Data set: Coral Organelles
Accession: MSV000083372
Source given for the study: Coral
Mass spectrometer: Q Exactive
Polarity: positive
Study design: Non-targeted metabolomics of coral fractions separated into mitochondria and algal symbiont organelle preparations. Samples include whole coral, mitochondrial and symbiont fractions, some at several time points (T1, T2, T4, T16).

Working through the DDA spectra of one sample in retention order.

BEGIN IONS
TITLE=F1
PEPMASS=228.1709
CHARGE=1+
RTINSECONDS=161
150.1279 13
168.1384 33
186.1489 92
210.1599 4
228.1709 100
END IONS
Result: Best ion formula, uncertain: C11H22N3O2+.
Annotated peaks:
150.1279: C10H16N+ loss of CH6N2O2
168.1384: C10H18NO+ loss of CH4N2O
186.1489: C10H20NO2+ loss of CH2N2
210.1599: C11H20N3O+ loss of H2O
228.1709: C11H22N3O2+ precursor

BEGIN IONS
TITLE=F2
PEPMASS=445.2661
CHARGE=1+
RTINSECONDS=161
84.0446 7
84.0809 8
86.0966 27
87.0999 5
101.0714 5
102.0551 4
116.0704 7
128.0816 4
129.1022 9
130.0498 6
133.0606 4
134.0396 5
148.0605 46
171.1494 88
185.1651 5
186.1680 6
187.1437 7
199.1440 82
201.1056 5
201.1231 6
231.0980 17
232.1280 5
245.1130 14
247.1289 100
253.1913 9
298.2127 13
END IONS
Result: Likely formula C20H36N4O7 ([M+H]+, ion C20H37N4O7+). Class: Polypeptides.
Annotated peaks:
84.0446: C4H6NO+
84.0809: C5H10N+
86.0966: C5H12N+
101.0714: C4H9N2O+
102.0551: C4H8NO2+
116.0704: C5H10NO2+
128.0816: C5H10N3O+
129.1022: C6H13N2O+
130.0498: C5H8NO3+
133.0606: C4H9N2O3+
148.0605: C5H10NO4+
171.1494: C9H19N2O+
185.1651: C10H21N2O+
187.1437: C9H19N2O2+
199.1440: C10H19N2O2+
201.1231: C9H17N2O3+
231.0980: C9H15N2O5+
245.1130: C10H17N2O5+
247.1289: C10H19N2O5+
253.1913: C14H25N2O2+
298.2127: C15H28N3O3+
Chance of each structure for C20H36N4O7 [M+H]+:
CC(C)C(N)C(=O)NC(C(=O)NC(C(=O)NC(CCC(=O)O)C(=O)O)C(C)C)C(C)C (in silico) 0.09
CCC(C)C(NC(=O)C(NC(=O)C(N)C(C)C)C(C)C)C(=O)NC(CC(=O)O)C(=O)O 0.03
not listed 0.88

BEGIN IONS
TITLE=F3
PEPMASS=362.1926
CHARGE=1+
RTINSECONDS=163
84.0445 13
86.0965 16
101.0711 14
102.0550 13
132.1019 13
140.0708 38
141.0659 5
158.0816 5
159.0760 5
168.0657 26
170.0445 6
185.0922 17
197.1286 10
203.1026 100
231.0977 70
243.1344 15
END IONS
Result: Likely formula C15H27N3O7 ([M+H]+, ion C15H28N3O7+).
Annotated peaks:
84.0445: C4H6NO+
86.0965: C5H12N+
101.0711: C4H9N2O+
102.0550: C4H8NO2+
132.1019: C6H14NO2+
140.0708: C7H10NO2+
141.0659: C6H9N2O2+
158.0816: C7H12NO3+
159.0760: C6H11N2O3+
168.0657: C8H10NO3+
170.0445: C7H8NO4+
185.0922: C8H13N2O3+
197.1286: C10H17N2O2+
203.1026: C8H15N2O4+
231.0977: C9H15N2O5+
243.1344: C11H19N2O4+

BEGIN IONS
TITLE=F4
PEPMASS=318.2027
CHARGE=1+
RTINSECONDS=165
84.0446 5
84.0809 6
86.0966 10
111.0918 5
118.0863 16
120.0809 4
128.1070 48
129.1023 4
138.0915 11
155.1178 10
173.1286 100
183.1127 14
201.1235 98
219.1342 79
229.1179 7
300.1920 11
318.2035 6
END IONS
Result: Likely formula C14H27N3O5 ([M+H]+, ion C14H28N3O5+).
Annotated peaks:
84.0446: C4H6NO+
84.0809: C5H10N+
86.0966: C5H12N+
111.0918: C6H11N2+
118.0863: C5H12NO2+
120.0809: C8H10N+
128.1070: C7H14NO+
129.1023: C6H13N2O+
138.0915: C8H12NO+
155.1178: C8H15N2O+
173.1286: C8H17N2O2+
183.1127: C9H15N2O2+
201.1235: C9H17N2O3+
219.1342: C9H19N2O4+ loss of C5H9NO
229.1179: C10H17N2O4+ loss of C4H11NO
300.1920: C14H26N3O4+ loss of H2O
318.2035: C14H28N3O5+ precursor
Chance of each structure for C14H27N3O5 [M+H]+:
Val-Thr-Val, CC(C)C(N)C(=O)NC(C(=O)NC(C(=O)O)C(C)C)C(C)O 0.24
not listed 0.76

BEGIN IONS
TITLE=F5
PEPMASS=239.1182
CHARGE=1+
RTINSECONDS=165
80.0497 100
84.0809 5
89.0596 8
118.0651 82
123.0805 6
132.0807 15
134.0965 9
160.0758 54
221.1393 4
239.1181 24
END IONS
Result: Composition C15H15N2O+; not identified further.
Annotated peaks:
80.0497: C5H6N+
84.0809: C5H10N+
118.0651: C8H8N+
123.0805: C8H11O+
132.0807: C9H10N+
134.0965: C9H12N+
160.0758: C10H10NO+ loss of C5H5N
239.1181: C15H15N2O+ precursor
Chance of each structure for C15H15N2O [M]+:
O=C(C[n+]1ccccc1)N1CCc2ccccc21 (in silico) 0.07
O=C(C=Cc1ccccc1)NC[n+]1ccccc1 (in silico) 0.05
not listed 0.88

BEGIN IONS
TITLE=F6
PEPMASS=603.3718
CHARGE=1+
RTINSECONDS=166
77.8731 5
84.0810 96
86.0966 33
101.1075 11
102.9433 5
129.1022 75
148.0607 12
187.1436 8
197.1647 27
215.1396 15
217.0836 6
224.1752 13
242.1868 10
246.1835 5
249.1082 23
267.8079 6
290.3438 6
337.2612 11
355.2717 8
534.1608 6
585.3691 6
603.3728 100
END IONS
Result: Likely formula C27H50N6O9 ([M+H]+, ion C27H51N6O9+).
Annotated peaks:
84.0810: C5H10N+
86.0966: C5H12N+
101.1075: C5H13N2+
129.1022: C6H13N2O+
148.0607: C5H10NO4+
187.1436: C9H19N2O2+
197.1647: C11H21N2O+
215.1396: C10H19N2O3+
217.0836: C9H9N6O+
224.1752: C12H22N3O+
242.1868: C12H24N3O2+
249.1082: C9H17N2O6+
355.2717: C18H35N4O3+
603.3728: C27H51N6O9+ precursor

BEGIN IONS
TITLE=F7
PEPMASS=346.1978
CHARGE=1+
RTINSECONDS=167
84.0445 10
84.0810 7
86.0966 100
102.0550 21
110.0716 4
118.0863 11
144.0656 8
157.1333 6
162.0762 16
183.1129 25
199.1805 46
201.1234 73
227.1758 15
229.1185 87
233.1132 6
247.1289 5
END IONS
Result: Likely formula C15H27N3O6 ([M+H]+, ion C15H28N3O6+).
Annotated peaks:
84.0445: C4H6NO+
84.0810: C5H10N+
86.0966: C5H12N+
102.0550: C4H8NO2+
110.0716: C5H8N3+
118.0863: C5H12NO2+
144.0656: C6H10NO3+
157.1333: C8H17N2O+
162.0762: C6H12NO4+
183.1129: C9H15N2O2+
199.1805: C11H23N2O+
201.1234: C9H17N2O3+
227.1758: C12H23N2O2+
229.1185: C10H17N2O4+
233.1132: C9H17N2O5+
247.1289: C10H19N2O5+ loss of C5H9NO
Chance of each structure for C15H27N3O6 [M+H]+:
Leu-Asp-Val, CC(C)CC(N)C(=O)NC(CC(=O)O)C(=O)NC(C(=O)O)C(C)C 0.16
Ile-Asp-Val, CCC(C)C(N)C(=O)NC(CC(=O)O)C(=O)NC(C(=O)O)C(C)C 0.06
Glu-Val-Val, CC(C)C(NC(=O)C(NC(=O)C(N)CCC(=O)O)C(C)C)C(=O)O 0.05
Asp-Leu-Val, CC(C)CC(NC(=O)C(N)CC(=O)O)C(=O)NC(C(=O)O)C(C)C 0.04
not listed 0.69

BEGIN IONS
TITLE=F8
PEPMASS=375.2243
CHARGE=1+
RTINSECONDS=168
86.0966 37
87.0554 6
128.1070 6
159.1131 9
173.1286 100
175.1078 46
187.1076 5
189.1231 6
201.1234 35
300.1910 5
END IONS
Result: Likely formula C16H30N4O6 ([M+H]+, ion C16H31N4O6+).
Annotated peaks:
86.0966: C5H12N+
87.0554: C3H7N2O+
128.1070: C7H14NO+
159.1131: C7H15N2O2+
173.1286: C8H17N2O2+
175.1078: C7H15N2O3+
187.1076: C8H15N2O3+
189.1231: C8H17N2O3+
201.1234: C9H17N2O3+
300.1910: C14H26N3O4+ loss of C2H5NO2
Chance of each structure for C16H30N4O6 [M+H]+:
CCC(C)C(NC(=O)C(N)CO)C(=O)NC(C(=O)NCC(=O)O)C(C)C (in silico) 0.07
CC(C)CC(NC(=O)C(N)CO)C(=O)NC(C(=O)NCC(=O)O)C(C)C (in silico) 0.05
not listed 0.88

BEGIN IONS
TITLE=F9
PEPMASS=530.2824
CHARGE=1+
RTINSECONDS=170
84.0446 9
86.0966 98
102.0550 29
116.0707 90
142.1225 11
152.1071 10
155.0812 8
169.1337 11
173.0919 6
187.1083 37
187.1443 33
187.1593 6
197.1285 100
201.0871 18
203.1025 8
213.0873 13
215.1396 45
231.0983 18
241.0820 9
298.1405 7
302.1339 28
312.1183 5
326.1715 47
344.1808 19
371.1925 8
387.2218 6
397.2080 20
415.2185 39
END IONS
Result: Likely formula C23H39N5O9 ([M+H]+, ion C23H40N5O9+). Class: Polypeptides.
Annotated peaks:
84.0446: C4H6NO+
86.0966: C5H12N+
102.0550: C4H8NO2+
116.0707: C5H10NO2+
142.1225: C8H16NO+
152.1071: C9H14NO+
155.0812: C7H11N2O2+
169.1337: C9H17N2O+
173.0919: C7H13N2O3+
187.1083: C8H15N2O3+
187.1443: C9H19N2O2+
197.1285: C10H17N2O2+
201.0871: C8H13N2O4+
203.1025: C8H15N2O4+
213.0873: C9H13N2O4+
215.1396: C10H19N2O3+
231.0983: C9H15N2O5+
241.0820: C10H13N2O5+
298.1405: C13H20N3O5+
302.1339: C12H20N3O6+
312.1183: C13H18N3O6+
326.1715: C15H24N3O5+
344.1808: C15H26N3O6+
371.1925: C16H27N4O6+
397.2080: C18H29N4O6+
415.2185: C18H31N4O7+

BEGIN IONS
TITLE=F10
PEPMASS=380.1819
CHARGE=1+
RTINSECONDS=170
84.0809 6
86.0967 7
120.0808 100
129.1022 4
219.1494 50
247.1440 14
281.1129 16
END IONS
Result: Likely formula C18H25N3O6 ([M+H]+, ion C18H26N3O6+). Class: Polypeptides.
Annotated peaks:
84.0809: C5H10N+
86.0967: C5H12N+
120.0808: C8H10N+
129.1022: C6H13N2O+
219.1494: C13H19N2O+
247.1440: C14H19N2O2+
281.1129: C13H17N2O5+ loss of C5H9NO
Chance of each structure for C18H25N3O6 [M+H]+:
Phe-Val-Asp, CC(C)C(NC(=O)C(N)Cc1ccccc1)C(=O)NC(CC(=O)O)C(=O)O 0.19
Val-Phe-Asp, CC(C)C(N)C(=O)NC(Cc1ccccc1)C(=O)NC(CC(=O)O)C(=O)O 0.03
not listed 0.78

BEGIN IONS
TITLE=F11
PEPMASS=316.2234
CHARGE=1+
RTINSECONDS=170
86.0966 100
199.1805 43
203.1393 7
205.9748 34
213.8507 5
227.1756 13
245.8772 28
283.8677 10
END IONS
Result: Likely formula C15H29N3O4 ([M+H]+, ion C15H30N3O4+). Class: Polypeptides.
Annotated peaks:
86.0966: C5H12N+
199.1805: C11H23N2O+
203.1393: C9H19N2O3+
227.1756: C12H23N2O2+ loss of C3H7NO2
Chance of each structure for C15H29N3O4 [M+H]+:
Ile-Ile-Ala, CCC(C)C(N)C(=O)NC(C(=O)NC(C)C(=O)O)C(C)CC 0.08
Leu-Leu-Ala, CC(C)CC(N)C(=O)NC(CC(C)C)C(=O)NC(C)C(=O)O 0.06
Ile-Leu-Ala, CCC(C)C(N)C(=O)NC(CC(C)C)C(=O)NC(C)C(=O)O 0.06
Leu-Ile-Ala, CCC(C)C(NC(=O)C(N)CC(C)C)C(=O)NC(C)C(=O)O 0.05
not listed 0.75

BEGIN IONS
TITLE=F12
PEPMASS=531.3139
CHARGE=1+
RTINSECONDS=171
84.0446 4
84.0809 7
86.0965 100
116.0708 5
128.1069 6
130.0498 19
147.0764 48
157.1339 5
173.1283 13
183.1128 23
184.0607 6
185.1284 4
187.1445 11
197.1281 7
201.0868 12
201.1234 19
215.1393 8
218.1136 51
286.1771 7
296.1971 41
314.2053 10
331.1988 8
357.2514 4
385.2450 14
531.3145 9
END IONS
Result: Likely formula C23H42N6O8 ([M+H]+, ion C23H43N6O8+). Class: Carboxylic acids and derivatives.
Annotated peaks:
84.0446: C4H6NO+
84.0809: C5H10N+
86.0965: C5H12N+
116.0708: C5H10NO2+
128.1069: C7H14NO+
130.0498: C5H8NO3+
147.0764: C5H11N2O3+
157.1339: C8H17N2O+
173.1283: C8H17N2O2+
183.1128: C9H15N2O2+
184.0607: C8H10NO4+
185.1284: C9H17N2O2+
187.1445: C9H19N2O2+
197.1281: C10H17N2O2+
201.0868: C8H13N2O4+
201.1234: C9H17N2O3+
215.1393: C10H19N2O3+
218.1136: C8H16N3O4+
286.1771: C13H24N3O4+
296.1971: C15H26N3O3+
331.1988: C14H27N4O5+
385.2450: C18H33N4O5+
531.3145: C23H43N6O8+ precursor

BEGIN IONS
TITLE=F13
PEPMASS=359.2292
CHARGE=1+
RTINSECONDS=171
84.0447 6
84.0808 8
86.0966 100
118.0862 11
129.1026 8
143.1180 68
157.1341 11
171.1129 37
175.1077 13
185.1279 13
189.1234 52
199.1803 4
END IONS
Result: Likely formula C16H30N4O5 ([M+H]+, ion C16H31N4O5+). Class: Polypeptides.
Annotated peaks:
84.0447: C4H6NO+
84.0808: C5H10N+
86.0966: C5H12N+
118.0862: C5H12NO2+
129.1026: C6H13N2O+
143.1180: C7H15N2O+
157.1341: C8H17N2O+
171.1129: C8H15N2O2+
175.1077: C7H15N2O3+
185.1279: C9H17N2O2+
189.1234: C8H17N2O3+
199.1803: C11H23N2O+

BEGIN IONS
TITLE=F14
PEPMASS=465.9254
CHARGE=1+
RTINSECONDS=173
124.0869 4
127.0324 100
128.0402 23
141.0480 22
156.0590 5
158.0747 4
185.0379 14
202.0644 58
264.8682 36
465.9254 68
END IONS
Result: Unassigned.

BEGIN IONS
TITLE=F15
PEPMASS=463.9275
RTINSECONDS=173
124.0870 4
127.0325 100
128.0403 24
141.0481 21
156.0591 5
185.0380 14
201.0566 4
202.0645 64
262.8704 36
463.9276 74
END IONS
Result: Not annotated.

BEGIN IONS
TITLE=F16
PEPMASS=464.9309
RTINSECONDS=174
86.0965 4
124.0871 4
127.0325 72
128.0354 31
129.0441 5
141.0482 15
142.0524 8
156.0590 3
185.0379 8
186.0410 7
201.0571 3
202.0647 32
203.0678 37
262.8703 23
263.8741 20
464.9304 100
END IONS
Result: No confident match or formula.

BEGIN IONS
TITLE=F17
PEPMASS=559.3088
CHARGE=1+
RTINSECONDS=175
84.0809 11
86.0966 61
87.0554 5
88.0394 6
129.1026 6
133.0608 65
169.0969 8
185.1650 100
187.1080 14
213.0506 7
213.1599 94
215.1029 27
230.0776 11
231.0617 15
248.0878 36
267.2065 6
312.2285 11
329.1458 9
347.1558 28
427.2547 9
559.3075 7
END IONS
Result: Likely formula C24H42N6O9 ([M+H]+, ion C24H43N6O9+). Class: Polypeptides.
Annotated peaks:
84.0809: C5H10N+
86.0966: C5H12N+
87.0554: C3H7N2O+
88.0394: C3H6NO2+
129.1026: C6H13N2O+
133.0608: C4H9N2O3+
169.0969: C8H13N2O2+
185.1650: C10H21N2O+
187.1080: C8H15N2O3+
213.0506: C8H9N2O5+
213.1599: C11H21N2O2+
215.1029: C9H15N2O4+
230.0776: C8H12N3O5+
248.0878: C8H14N3O6+
267.2065: C15H27N2O2+
312.2285: C16H30N3O3+
329.1458: C13H21N4O6+
347.1558: C13H23N4O7+
427.2547: C20H35N4O6+
559.3075: C24H43N6O9+ precursor

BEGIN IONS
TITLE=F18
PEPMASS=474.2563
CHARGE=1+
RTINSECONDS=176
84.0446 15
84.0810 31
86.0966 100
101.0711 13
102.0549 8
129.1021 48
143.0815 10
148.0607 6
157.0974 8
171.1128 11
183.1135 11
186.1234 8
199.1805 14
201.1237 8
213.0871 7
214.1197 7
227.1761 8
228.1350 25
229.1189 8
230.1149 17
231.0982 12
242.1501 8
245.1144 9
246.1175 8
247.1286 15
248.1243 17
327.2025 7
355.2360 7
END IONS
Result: Likely formula C20H35N5O8 ([M+H]+, ion C20H36N5O8+).
Annotated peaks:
84.0446: C4H6NO+
84.0810: C5H10N+
86.0966: C5H12N+
101.0711: C4H9N2O+
102.0549: C4H8NO2+
129.1021: C6H13N2O+
143.0815: C6H11N2O2+
148.0607: C5H10NO4+
157.0974: C7H13N2O2+
171.1128: C8H15N2O2+
183.1135: C9H15N2O2+
186.1234: C8H16N3O2+
199.1805: C11H23N2O+
201.1237: C9H17N2O3+
213.0871: C9H13N2O4+
214.1197: C9H16N3O3+
227.1761: C12H23N2O2+
228.1350: C10H18N3O3+
229.1189: C10H17N2O4+
231.0982: C9H15N2O5+
242.1501: C11H20N3O3+
245.1144: C10H17N2O5+
247.1286: C10H19N2O5+
248.1243: C9H18N3O5+

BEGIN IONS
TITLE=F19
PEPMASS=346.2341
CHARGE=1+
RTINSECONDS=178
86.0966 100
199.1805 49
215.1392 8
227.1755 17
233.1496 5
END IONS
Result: Likely formula C16H31N3O5 ([M+H]+, ion C16H32N3O5+). Class: Polypeptides.
Annotated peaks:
86.0966: C5H12N+
199.1805: C11H23N2O+
215.1392: C10H19N2O3+
227.1755: C12H23N2O2+
233.1496: C10H21N2O4+

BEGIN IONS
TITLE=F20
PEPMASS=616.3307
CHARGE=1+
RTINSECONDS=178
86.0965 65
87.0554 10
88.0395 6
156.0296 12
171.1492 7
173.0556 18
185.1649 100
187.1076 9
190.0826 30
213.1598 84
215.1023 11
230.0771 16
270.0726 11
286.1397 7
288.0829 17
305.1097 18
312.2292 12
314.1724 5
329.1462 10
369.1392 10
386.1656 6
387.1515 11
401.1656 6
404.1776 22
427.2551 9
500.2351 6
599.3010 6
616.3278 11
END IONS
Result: Likely formula C26H45N7O10 ([M+H]+, ion C26H46N7O10+).
Annotated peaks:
86.0965: C5H12N+
87.0554: C3H7N2O+
88.0395: C3H6NO2+
171.1492: C9H19N2O+
173.0556: C6H9N2O4+
185.1649: C10H21N2O+
187.1076: C8H15N2O3+
190.0826: C6H12N3O4+
213.1598: C11H21N2O2+
215.1023: C9H15N2O4+
230.0771: C8H12N3O5+
286.1397: C12H20N3O5+
288.0829: C10H14N3O7+
305.1097: C10H17N4O7+
312.2292: C16H30N3O3+
329.1462: C13H21N4O6+
387.1515: C15H23N4O8+
404.1776: C15H26N5O8+
500.2351: C21H34N5O9+
616.3278: C26H46N7O10+ precursor

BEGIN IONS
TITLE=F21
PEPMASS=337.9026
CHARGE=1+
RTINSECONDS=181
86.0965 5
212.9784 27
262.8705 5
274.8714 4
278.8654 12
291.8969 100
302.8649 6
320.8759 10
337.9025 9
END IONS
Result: C9H9Br2NO3, [M+H]+: 3,5-Dibromo-L-tyrosine or an isomer (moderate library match). NC(Cc1cc(Br)c(O)c(Br)c1)C(=O)O. Class: Organic acids and derivatives / Carboxylic acids and derivatives.
Annotated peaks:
212.9784: C8H8BrNO+•
278.8654: C7H5Br2O2+ loss of C2H5NO
291.8969: C8H8Br2NO+ loss of CH2O2
337.9025: C9H10Br2NO3+ precursor

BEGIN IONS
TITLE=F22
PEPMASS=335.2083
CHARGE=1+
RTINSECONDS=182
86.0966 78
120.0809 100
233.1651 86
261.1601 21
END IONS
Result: Likely formula C17H26N4O3 ([M+H]+, ion C17H27N4O3+). Class: Polypeptides.
Annotated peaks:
86.0966: C5H12N+
120.0809: C8H10N+
233.1651: C14H21N2O+
261.1601: C15H21N2O2+ loss of C2H6N2O
